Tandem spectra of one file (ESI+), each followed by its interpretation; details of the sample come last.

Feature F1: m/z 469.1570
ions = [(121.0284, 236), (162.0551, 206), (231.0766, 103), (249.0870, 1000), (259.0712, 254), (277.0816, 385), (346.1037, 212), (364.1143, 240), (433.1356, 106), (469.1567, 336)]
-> Fragments: 277.0816 C13H13N2O5+, 249.0870 C12H13N2O4+. C19H25N4O10+; most likely C19H24N4O10 as [M+H]+. No structure assigned. It comes off at 2.3 min.

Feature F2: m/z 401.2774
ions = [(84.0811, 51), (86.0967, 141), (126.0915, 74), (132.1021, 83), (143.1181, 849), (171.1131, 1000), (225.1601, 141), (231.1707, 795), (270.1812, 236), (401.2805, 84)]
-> Fragments: 270.1812 C13H24N3O3+, 231.1707 C11H23N2O3+, 171.1131 C8H15N2O2+, 143.1181 C7H15N2O+. C19H37N4O5+; most likely C19H36N4O5 as [M+H]+. No structure assigned. It comes off at 2.3 min.

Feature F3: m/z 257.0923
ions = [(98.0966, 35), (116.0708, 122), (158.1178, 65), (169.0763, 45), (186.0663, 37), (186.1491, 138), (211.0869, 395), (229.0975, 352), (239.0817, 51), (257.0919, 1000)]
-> Fragments: 229.0975 C13H13N2O2+, 211.0869 C13H11N2O+. C14H13N2O3+; most likely C14H12N2O3 as [M+H]+. No structure assigned. It comes off at 2.3 min.

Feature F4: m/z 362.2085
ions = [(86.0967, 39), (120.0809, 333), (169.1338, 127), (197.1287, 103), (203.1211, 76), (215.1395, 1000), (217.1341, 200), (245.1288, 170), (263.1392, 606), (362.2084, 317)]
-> C19H28N3O4+; most likely C19H27N3O4 as [M+H]+. No structure assigned. It comes off at 2.3 min.
Chance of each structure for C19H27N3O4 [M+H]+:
  Val-Pro-Phe, CC(C)C(N)C(=O)N1CCCC1C(=O)NC(Cc1ccccc1)C(=O)O: 0.49
  Val-Phe-Pro, CC(C)C(N)C(=O)NC(Cc1ccccc1)C(=O)N1CCCC1C(=O)O: 0.04
  Phe-Pro-Val, CC(C)C(NC(=O)C1CCCN1C(=O)C(N)Cc1ccccc1)C(=O)O: 0.04
  none of these: 0.43

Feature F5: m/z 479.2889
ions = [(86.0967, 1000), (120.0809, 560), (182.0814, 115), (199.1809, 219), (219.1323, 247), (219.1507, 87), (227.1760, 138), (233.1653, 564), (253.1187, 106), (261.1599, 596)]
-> Main product ions: 261.1599 C15H21N2O2+, 233.1653 C14H21N2O+, 86.0967 C5H12N+. C24H39N4O6+; most likely C24H38N4O6 as [M+H]+. No structure assigned. Class: Polypeptides. It comes off at 2.3 min.

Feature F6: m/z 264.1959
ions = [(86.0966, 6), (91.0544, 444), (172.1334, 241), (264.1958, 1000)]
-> C16H26NO2+; most likely C16H25NO2 as [M+H]+. No structure assigned. It comes off at 2.3 min.
Chance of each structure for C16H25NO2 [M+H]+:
  2-[1-benzyl-4-(2-hydroxyethyl)piperidin-4-yl]ethanol, OCCC1(CCO)CCN(Cc2ccccc2)CC1: 0.37
  none of these: 0.63

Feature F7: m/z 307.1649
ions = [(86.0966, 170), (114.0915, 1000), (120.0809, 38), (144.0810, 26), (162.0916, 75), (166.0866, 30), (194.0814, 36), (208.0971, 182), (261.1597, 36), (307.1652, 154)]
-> Fragments: 208.0971 C11H14NO3+, 114.0915 C6H12NO+. C16H23N2O4+; most likely C16H22N2O4 as [M+H]+. No structure assigned. Class: Carboxylic acids and derivatives. It comes off at 2.3 min.
Chance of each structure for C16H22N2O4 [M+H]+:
  Acetyl-valyl-phenylalanine, CC(=O)NC(C(=O)NC(Cc1ccccc1)C(=O)O)C(C)C: 0.07
  acetyl-phenylalanylvaline, CC(=O)NC(Cc1ccccc1)C(=O)NC(C(=O)O)C(C)C: 0.06
  none of these: 0.87

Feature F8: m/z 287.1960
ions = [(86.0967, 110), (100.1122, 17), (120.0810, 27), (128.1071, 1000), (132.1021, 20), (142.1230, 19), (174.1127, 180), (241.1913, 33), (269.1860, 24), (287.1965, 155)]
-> Main product ions: 174.1127 C8H16NO3+, 128.1071 C7H14NO+. C14H27N2O4+; most likely C14H26N2O4 as [M+H]+. No structure assigned. Class: Carboxylic acids and derivatives. It comes off at 2.3 min.

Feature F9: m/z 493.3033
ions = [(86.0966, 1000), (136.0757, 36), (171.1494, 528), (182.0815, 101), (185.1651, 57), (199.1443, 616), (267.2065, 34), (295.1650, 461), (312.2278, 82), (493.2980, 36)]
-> Assigned ions: 199.1443 C10H19N2O2+, 86.0966 C5H12N+. C25H41N4O6+; most likely C25H40N4O6 as [M+H]+. No structure assigned. Class: Polypeptides. It comes off at 2.3 min.
Chance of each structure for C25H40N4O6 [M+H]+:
  CCC(C)C(NC(=O)C(NC(=O)C(N)C(C)C)C(C)C)C(=O)NC(Cc1ccc(O)cc1)C(=O)O (in silico): 0.13
  CC(C)CC(NC(=O)C(NC(=O)C(N)C(C)C)C(C)C)C(=O)NC(Cc1ccc(O)cc1)C(=O)O (in silico): 0.04
  none of these: 0.83

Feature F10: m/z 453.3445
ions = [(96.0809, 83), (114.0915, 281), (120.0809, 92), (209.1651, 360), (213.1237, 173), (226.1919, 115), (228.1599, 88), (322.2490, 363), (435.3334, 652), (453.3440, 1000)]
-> Assigned ions: 435.3334 C24H43N4O3+, 322.2490 C18H32N3O2+, 209.1651 C12H21N2O+, 114.0915 C6H12NO+. The ion is C24H45N4O4+. Class: Lactams. It comes off at 2.4 min.

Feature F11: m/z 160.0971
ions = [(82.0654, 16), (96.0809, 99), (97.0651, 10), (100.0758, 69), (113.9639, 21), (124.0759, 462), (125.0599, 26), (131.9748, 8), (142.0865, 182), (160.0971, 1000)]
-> Fragments: 142.0865 C7H12NO2+, 124.0759 C7H10NO+, 100.0758 C5H10NO+, 96.0809 C6H10N+. C7H14NO3+; most likely C7H13NO3 as [M+H]+. No structure assigned. It comes off at 2.4 min.

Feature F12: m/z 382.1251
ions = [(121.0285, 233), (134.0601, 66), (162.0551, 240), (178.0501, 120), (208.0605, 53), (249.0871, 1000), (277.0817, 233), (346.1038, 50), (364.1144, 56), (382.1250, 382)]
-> C16H20N3O8+; most likely C16H19N3O8 as [M+H]+. No structure assigned. Class: Carboxylic acids and derivatives. It comes off at 2.4 min.
Chance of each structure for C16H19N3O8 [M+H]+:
  O=C(NC(CO)C(=O)NC(CO)C(=O)O)C1COC(c2ccccc2O)=N1 (in silico): 0.16
  none of these: 0.84

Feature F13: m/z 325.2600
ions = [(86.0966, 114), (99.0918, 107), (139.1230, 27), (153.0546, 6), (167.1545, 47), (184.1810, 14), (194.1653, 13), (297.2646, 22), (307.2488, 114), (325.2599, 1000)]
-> Assigned ions: 307.2488 C17H31N4O+, 167.1545 C10H19N2+, 99.0918 C5H11N2+, 86.0966 C5H12N+. C17H33N4O2+; most likely C17H32N4O2 as [M+H]+. No structure assigned. It comes off at 2.4 min.

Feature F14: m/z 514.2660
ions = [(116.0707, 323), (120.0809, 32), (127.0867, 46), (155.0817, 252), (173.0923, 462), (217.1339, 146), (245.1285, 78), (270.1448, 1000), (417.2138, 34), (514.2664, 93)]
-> Peaks explained: 270.1448 C12H20N3O4+, 173.0923 C7H13N2O3+, 155.0817 C7H11N2O2+, 116.0707 C5H10NO2+. C26H36N5O6+; most likely C26H35N5O6 as [M+H]+. No structure assigned. Class: Polypeptides. It comes off at 2.4 min.
Chance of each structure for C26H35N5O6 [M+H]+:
  O=C(NC(Cc1ccccc1)C(=O)N1CCCC1C(=O)NCC(=O)N1CCCC1C(=O)O)C1CCCN1 (in silico): 0.22
  none of these: 0.78

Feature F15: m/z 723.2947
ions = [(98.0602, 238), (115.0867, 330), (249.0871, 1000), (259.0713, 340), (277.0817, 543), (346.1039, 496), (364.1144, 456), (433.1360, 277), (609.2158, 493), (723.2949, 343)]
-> Assigned ions: 609.2158 C24H37N2O16+, 346.1039 C16H16N3O6+, 277.0817 C13H13N2O5+, 259.0713 C13H11N2O4+, 249.0871 C12H13N2O4+, 115.0867 C5H11N2O+. Level 4: C29H46N4O17 | [M+H]+. It comes off at 2.4 min.

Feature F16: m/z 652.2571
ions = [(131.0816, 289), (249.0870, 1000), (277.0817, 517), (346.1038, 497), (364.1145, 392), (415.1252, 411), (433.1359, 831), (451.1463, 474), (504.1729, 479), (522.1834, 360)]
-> Fragment formulas: 504.1729 C22H26N5O9+, 451.1463 C19H23N4O9+, 364.1145 C16H18N3O7+, 277.0817 C13H13N2O5+. C27H38N7O12+; most likely C27H37N7O12 as [M+H]+. No structure assigned. Class: Carboxylic acids and derivatives. It comes off at 2.5 min.
Chance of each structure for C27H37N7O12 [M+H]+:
  CC(NC(=O)C(CO)NC(=O)C(CO)NC(=O)C(CO)NC(=O)C1COC(c2ccccc2O)=N1)C(=O)NC1CCCN(O)C1=O (in silico): 0.16
  none of these: 0.84

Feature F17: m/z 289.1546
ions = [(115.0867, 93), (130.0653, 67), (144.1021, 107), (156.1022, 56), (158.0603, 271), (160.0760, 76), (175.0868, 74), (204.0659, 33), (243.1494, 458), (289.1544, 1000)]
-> C16H21N2O3+; most likely C16H20N2O3 as [M+H]+. No structure assigned. Class: Carboxylic acids and derivatives. It comes off at 2.5 min.

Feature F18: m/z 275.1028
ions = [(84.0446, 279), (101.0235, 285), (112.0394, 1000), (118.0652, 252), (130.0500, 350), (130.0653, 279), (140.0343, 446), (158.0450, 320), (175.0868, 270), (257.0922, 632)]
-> Main product ions: 257.0922 C14H13N2O3+, 140.0343 C6H6NO3+, 130.0500 C5H8NO3+, 112.0394 C5H6NO2+. C14H15N2O4+; most likely C14H14N2O4 as [M+H]+. No structure assigned. Class: Indoles and derivatives. It comes off at 2.5 min.
Chance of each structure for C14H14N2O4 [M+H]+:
  O=C(O)CCC(=O)NCC(=O)c1c[nH]c2ccccc12 (in silico): 0.22
  none of these: 0.78

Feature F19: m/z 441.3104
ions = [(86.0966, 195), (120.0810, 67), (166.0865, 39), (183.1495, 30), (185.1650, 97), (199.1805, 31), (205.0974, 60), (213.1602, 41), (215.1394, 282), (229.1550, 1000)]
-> Peaks explained: 229.1550 C11H21N2O3+, 215.1394 C10H19N2O3+, 86.0966 C5H12N+. C22H41N4O5+; most likely C22H40N4O5 as [M+H]+. No structure assigned. It comes off at 2.5 min.

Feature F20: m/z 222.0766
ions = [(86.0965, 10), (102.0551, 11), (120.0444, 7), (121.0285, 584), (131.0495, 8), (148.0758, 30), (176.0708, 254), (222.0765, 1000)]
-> Main product ions: 176.0708 C10H10NO2+, 121.0285 C7H5O2+. C11H12NO4+; most likely C11H11NO4 as [M+H]+. No structure assigned. Class: Carboxylic acids and derivatives. It comes off at 2.6 min.
Chance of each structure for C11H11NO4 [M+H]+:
  Vulnibactin 2, CC1OC(c2ccccc2O)=NC1C(=O)O: 0.39
  CC1(C(=O)O)COC(c2ccccc2O)=N1: 0.23
  none of these: 0.38

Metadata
Organism or sample type: Amycolatopsis
Instrument: Q-Exactive
Preparation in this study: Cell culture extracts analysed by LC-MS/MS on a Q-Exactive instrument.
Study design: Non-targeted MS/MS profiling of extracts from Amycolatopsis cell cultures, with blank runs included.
Method: Q-Exactive LC-MS/MS
Material: cell culture extract
Title: Amycolatopsis Extracts
Tags: Amycolatopsis, LC-MS/MS, extracts
